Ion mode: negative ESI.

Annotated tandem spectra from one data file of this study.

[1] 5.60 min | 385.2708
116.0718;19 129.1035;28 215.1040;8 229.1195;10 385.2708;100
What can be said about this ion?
Ion C20H37N2O5-, likely [M-H]- of C20H38N2O5; structure open. Confidence 0.98.
Ranked candidates for C20H38N2O5 [M-H]-: 0.16 CCCCCCCCCCC(O)CC(=O)NCC(=O)NC(C(=O)O)C(C)C (in silico); 0.05 CCCCCCCCCC(O)CC(=O)NC(C)C(=O)NC(C(=O)O)C(C)C (in silico); 0.79 other

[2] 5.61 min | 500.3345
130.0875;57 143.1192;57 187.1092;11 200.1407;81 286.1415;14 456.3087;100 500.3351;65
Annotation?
Ion C25H46N3O7-, likely [M-H]- of C25H47N3O7; structure open. Confidence 0.99.

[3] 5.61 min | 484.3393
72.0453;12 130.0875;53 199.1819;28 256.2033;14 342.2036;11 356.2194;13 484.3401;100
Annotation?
Ion C25H46N3O6-, likely [M-H]- of C25H47N3O6; structure open. Confidence 0.94.

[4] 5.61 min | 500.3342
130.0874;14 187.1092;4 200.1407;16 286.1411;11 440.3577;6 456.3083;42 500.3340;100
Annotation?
Ion C25H46N3O7-, likely [M-H]- of C25H47N3O7; structure open. Confidence 0.99.

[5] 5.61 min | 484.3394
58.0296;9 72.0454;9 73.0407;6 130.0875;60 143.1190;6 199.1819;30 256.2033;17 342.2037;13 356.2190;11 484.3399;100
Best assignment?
Ion C25H46N3O6-, likely [M-H]- of C25H47N3O6; structure open. Confidence 0.93.

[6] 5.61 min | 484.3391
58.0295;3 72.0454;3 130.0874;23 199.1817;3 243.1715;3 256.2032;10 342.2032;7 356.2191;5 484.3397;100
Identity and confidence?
Ion C25H46N3O6-, likely [M-H]- of C25H47N3O6; structure open. Confidence 0.94.

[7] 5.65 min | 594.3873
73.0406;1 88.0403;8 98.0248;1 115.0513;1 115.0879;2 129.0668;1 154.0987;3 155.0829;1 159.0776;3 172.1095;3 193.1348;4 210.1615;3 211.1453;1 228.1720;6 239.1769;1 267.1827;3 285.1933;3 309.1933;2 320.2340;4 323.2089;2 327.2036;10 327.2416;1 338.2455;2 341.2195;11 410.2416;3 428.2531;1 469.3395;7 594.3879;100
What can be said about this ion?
Ion C30H52N5O7-, likely [M-H]- of C30H53N5O7; structure open. Class: Peptidomimetics. Confidence 1.00.
Ranked candidates for C30H53N5O7 [M-H]-: 0.07 emericellamide D, CCCCCCC(C)C1CC(=O)NCC(=O)NC(C(C)C)C(=O)NC(CC(C)C)C(=O)NC(C)C(=O)NC(C)C(=O)O1; 0.07 CCCCCCCCC1CC(=O)NCC(=O)NC(C(C)C)C(=O)NC(CC(C)C)C(=O)NC(C)C(=O)NC(C)C(=O)O1 (in silico); 0.05 emericellamide C, CCCCCCCC1OC(=O)C(C)NC(=O)C(C)NC(=O)C(CC(C)C)NC(=O)C(C(C)C)NC(=O)CNC(=O)C1C; 0.81 other

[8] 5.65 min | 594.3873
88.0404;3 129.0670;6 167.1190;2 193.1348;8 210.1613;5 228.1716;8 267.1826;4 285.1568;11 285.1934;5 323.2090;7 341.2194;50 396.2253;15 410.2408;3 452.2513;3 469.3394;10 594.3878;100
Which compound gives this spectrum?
Ion C30H52N5O7-, likely [M-H]- of C30H53N5O7; structure open. Confidence 0.97.

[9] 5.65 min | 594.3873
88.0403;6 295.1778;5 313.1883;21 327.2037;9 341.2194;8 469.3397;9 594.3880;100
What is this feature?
Ion C30H52N5O7-, likely [M-H]- of C30H53N5O7; structure open. Another ion of the same compound would help confirm this. Confidence 0.91.

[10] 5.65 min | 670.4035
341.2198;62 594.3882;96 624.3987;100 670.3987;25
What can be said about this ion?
The ion is C32H56N5O10-. Confidence 1.00.

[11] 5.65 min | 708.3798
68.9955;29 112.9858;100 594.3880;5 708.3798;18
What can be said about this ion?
The ion is C32H55N5NaO11-. Another ion of the same compound would help confirm this. Confidence 0.94.

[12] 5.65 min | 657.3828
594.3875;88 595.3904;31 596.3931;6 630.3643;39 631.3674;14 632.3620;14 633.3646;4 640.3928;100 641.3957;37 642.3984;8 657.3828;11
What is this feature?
Not annotated.

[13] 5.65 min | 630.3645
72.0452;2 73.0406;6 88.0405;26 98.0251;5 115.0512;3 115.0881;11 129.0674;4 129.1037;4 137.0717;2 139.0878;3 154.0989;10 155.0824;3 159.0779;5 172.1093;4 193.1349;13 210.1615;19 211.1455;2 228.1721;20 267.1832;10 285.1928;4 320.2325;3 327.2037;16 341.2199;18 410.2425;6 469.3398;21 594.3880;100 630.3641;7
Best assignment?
Ion C30H53ClN5O7-, likely [M+Cl]- of C30H53N5O7; structure open. Confidence 0.97.
Ranked candidates for C30H53N5O7 [M+Cl]-: 0.14 emericellamide D, CCCCCCC(C)C1CC(=O)NCC(=O)NC(C(C)C)C(=O)NC(CC(C)C)C(=O)NC(C)C(=O)NC(C)C(=O)O1; 0.11 emericellamide C, CCCCCCCC1OC(=O)C(C)NC(=O)C(C)NC(=O)C(CC(C)C)NC(=O)C(C(C)C)NC(=O)CNC(=O)C1C; 0.09 CCCCCCCCC1CC(=O)NCC(=O)NC(C(C)C)C(=O)NC(CC(C)C)C(=O)NC(C)C(=O)NC(C)C(=O)O1 (in silico); 0.04 CCCCCCC(C)C1OC(=O)CNC(=O)C(C)NC(=O)C(CC(C)C)NC(=O)C(C(C)C)NC(=O)CNC(=O)C1C; 0.62 other

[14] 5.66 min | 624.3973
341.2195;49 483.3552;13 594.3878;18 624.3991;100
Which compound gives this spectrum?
Ion C31H54N5O8-, likely [M-H]- of C31H55N5O8; structure open. Confidence 0.91.

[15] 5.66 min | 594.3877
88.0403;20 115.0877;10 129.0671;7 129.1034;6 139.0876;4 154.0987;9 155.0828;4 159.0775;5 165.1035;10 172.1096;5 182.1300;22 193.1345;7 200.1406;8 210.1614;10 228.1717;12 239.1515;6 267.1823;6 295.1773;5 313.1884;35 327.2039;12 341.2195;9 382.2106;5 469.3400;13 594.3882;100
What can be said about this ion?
Ion C30H52N5O7-, likely [M-H]- of C30H53N5O7; structure open. Class: Peptidomimetics. Confidence 0.98.
Ranked candidates for C30H53N5O7 [M-H]-: 0.05 emericellamide C, CCCCCCCC1OC(=O)C(C)NC(=O)C(C)NC(=O)C(CC(C)C)NC(=O)C(C(C)C)NC(=O)CNC(=O)C1C; 0.03 emericellamide D, CCCCCCC(C)C1CC(=O)NCC(=O)NC(C(C)C)C(=O)NC(CC(C)C)C(=O)NC(C)C(=O)NC(C)C(=O)O1; 0.03 CCCCCCCCC1CC(=O)NCC(=O)NC(C(C)C)C(=O)NC(CC(C)C)C(=O)NC(C)C(=O)NC(C)C(=O)O1 (in silico); 0.89 other

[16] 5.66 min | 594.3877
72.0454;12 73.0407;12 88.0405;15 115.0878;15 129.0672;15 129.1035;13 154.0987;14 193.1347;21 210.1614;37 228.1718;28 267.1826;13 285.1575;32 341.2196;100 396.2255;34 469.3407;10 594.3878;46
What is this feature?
Ion C30H52N5O7-, likely [M-H]- of C30H53N5O7; structure open. Confidence 0.96.

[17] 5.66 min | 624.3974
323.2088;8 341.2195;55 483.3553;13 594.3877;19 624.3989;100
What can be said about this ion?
Ion C31H54N5O8-, likely [M-H]- of C31H55N5O8; structure open. Confidence 0.91.

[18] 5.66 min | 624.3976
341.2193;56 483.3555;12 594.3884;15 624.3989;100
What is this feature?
Ion C31H54N5O8-, likely [M-H]- of C31H55N5O8; structure open. Confidence 0.91.

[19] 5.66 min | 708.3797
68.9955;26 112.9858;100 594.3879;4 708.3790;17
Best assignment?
The ion is C32H55N5NaO11-. Another ion of the same compound would help confirm this. Confidence 0.96.

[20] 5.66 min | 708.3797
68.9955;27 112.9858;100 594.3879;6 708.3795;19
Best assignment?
The ion is C32H55N5NaO11-. Another ion of the same compound would help confirm this. Confidence 0.95.

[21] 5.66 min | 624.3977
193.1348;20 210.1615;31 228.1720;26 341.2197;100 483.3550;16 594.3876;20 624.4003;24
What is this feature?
Ion C31H54N5O8-, likely [M-H]- of C31H55N5O8; structure open. Confidence 0.91.

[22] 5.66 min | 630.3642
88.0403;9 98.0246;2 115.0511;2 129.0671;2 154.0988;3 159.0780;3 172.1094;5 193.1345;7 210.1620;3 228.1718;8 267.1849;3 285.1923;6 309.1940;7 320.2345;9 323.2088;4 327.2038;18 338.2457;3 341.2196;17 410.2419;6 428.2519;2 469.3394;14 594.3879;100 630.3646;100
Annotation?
Ion C30H53ClN5O7-, likely [M+Cl]- of C30H53N5O7; structure open. Confidence 0.98.
Ranked candidates for C30H53N5O7 [M+Cl]-: 0.14 emericellamide D, CCCCCCC(C)C1CC(=O)NCC(=O)NC(C(C)C)C(=O)NC(CC(C)C)C(=O)NC(C)C(=O)NC(C)C(=O)O1; 0.11 emericellamide C, CCCCCCCC1OC(=O)C(C)NC(=O)C(C)NC(=O)C(CC(C)C)NC(=O)C(C(C)C)NC(=O)CNC(=O)C1C; 0.09 CCCCCCCCC1CC(=O)NCC(=O)NC(C(C)C)C(=O)NC(CC(C)C)C(=O)NC(C)C(=O)NC(C)C(=O)O1 (in silico); 0.04 CCCCCCC(C)C1OC(=O)CNC(=O)C(C)NC(=O)C(CC(C)C)NC(=O)C(C(C)C)NC(=O)CNC(=O)C1C; 0.62 other
